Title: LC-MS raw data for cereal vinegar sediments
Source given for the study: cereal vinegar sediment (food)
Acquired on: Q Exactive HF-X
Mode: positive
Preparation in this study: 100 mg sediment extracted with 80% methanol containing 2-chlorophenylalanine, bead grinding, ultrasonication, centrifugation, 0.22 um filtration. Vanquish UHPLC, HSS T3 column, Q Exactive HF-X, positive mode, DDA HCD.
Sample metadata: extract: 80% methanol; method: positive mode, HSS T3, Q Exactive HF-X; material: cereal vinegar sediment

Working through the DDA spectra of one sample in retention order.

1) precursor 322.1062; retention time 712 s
<69.0706, 0.08> C5H9+,
<70.0657, 0.05> C4H8N+,
<81.0705, 0.05> C6H9+,
<95.0493, 0.04> C6H7O+,
<95.0862, 0.05>,
<96.0449, 0.08> C5H6NO+,
<107.0853, 0.05>,
<109.1017, 0.05>,
<179.1187, 0.06>,
<209.0013, 0.10>,
<212.1080, 0.04>,
<238.0875, 0.11> C15H12NO2+ (C4H4O2 lost),
<248.1076, 0.05> C17H14NO+ (C2H2O3 lost),
<253.0860, 0.06>,
<254.0812, 0.27>,
<266.0824, 0.48> C16H12NO3+ (C3H4O lost),
<266.1179, 0.08> C17H16NO2+ (C2O2 lost),
<276.1023, 0.96> C18H14NO2+ (CH2O2 lost),
<276.1570, 0.04>,
<294.1143, 0.07> C18H16NO3+ (CO lost),
<304.0963, 0.22>,
<322.1083, 1.00> C19H16NO4+ (precursor)
-> The ion is C19H16NO4+. Confidence 0.98.

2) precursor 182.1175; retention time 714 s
<68.0502, 0.09> C4H6N+,
<69.0706, 0.03>,
<80.0502, 0.29> C5H6N+,
<94.0658, 0.04> C6H8N+ (C4H8O2 lost),
<113.9642, 0.09>,
<118.9679, 0.04>,
<126.0554, 0.09> C6H8NO2+ (C4H8 lost),
<135.0921, 0.03>,
<136.1124, 1.00> C9H14N+ (CH2O2 lost),
<141.9590, 0.06>,
<165.1028, 0.21>,
<182.1180, 0.84> C10H16NO2+ (precursor)
-> The ion is C10H16NO2+. May be an in-source fragment. Confidence 0.96.

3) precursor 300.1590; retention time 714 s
<57.0709, 0.06> C4H9+,
<62.0607, 0.09> C2H8NO+,
<80.0501, 0.06> C5H6N+,
<81.0707, 0.09> C6H9+,
<86.0969, 0.05> C5H12N+,
<95.0500, 0.05> C6H7O+,
<102.0920, 0.35> C5H12NO+,
<106.0657, 0.09> C7H8N+,
<108.0812, 0.07> C7H10N+,
<123.1171, 0.10> C9H15+,
<145.0499, 0.08>,
<150.0918, 1.00> C9H12NO+,
<215.0703, 0.05> C13H11O3+ (C5H11N lost),
<240.1030, 0.10> C15H14NO2+ (C3H8O lost),
<253.8811, 0.06>,
<254.1541, 0.06> C17H20NO+ (CH2O2 lost),
<272.1281, 0.05>,
<272.1648, 0.07> C17H22NO2+ (CO lost),
<282.0809, 0.05>,
<282.1510, 0.06> C18H20NO2+ (H2O lost),
<298.3109, 0.11>,
<300.1624, 0.35> C18H22NO3+ (precursor)
-> The ion is C18H22NO3+. Confidence 0.99.

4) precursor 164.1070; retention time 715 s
<68.0502, 0.02> C4H6N+ (C6H8O lost),
<69.0706, 0.24> C5H9+ (C5H5NO lost),
<80.0502, 0.12> C5H6N+ (C5H8O lost),
<82.0145, 0.13>,
<94.0658, 0.02> C6H8N+ (C4H6O lost),
<96.0450, 0.18> C5H6NO+ (C5H8 lost),
<100.0250, 0.17>,
<106.0658, 0.02> C7H8N+ (C3H6O lost),
<108.0450, 0.45> C6H6NO+ (C4H8 lost),
<118.0353, 0.04>,
<120.0812, 0.02> C8H10N+ (C2H4O lost),
<122.0606, 0.06> C7H8NO+ (C3H6 lost),
<122.0968, 0.02> C8H12N+ (C2H2O lost),
<123.0408, 0.05>,
<134.0969, 0.02>,
<136.0756, 0.02> C8H10NO+ (C2H4 lost),
<136.1125, 0.11> C9H14N+ (CO lost),
<141.0513, 0.05>,
<146.0968, 0.46> C10H12N+ (H2O lost),
<164.1073, 1.00> C10H14NO+ (precursor)
-> The ion is C10H14NO+. Confidence 1.00.

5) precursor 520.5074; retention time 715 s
<71.0859, 0.03>,
<81.0702, 0.03>,
<184.0742, 0.05>,
<236.2393, 0.14> C16H30N+,
<252.2689, 0.13> C17H34N+,
<264.2691, 1.00> C18H34N+,
<282.2808, 0.12> C18H36NO+,
<502.4975, 0.05>,
<520.5111, 0.19> C34H66NO2+ (precursor)
-> Lipid: Cer 18:1;O2/16:0 (C34H67NO3, [M+H-H2O]+). Double-bond positions are not determined.
